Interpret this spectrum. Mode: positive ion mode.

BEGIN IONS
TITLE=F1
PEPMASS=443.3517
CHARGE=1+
81.0705 17 C6H9+
83.0860 20 C6H11+
95.0860 20 C7H11+
97.1014 20 C7H13+
109.1016 11 C8H13+
123.1168 12 C9H15+
139.0752 8 C8H11O2+
151.0754 50 C9H11O2+
165.0910 57 C10H13O2+
177.0908 10 C11H13O2+
179.0702 100 C10H11O3+
191.1068 12 C12H15O2+
205.0862 9 C12H13O3+
205.1229 15 C13H17O2+
219.1017 14 C13H15O3+
235.1329 9 C14H19O3+
425.3404 10
443.3555 17 C29H47O3+ (precursor)
END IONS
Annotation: The ion is C29H47O3+. Class: Prenol lipids. Eluted at 7.3 min.

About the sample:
Organism: Mus musculus
Mass spectrometer: Q Exactive
Preparation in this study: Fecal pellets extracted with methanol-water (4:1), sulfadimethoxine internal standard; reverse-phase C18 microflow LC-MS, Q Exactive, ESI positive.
Sample metadata: diet phase: returned to normal diet; time: day 33; extract: methanol-water (4:1); treatment: normal diet (control); method: C18 reverse phase, ESI positive, Q Exactive, microflow; health: healthy; material: feces
Study: 09182020 Mouse diet study microflow
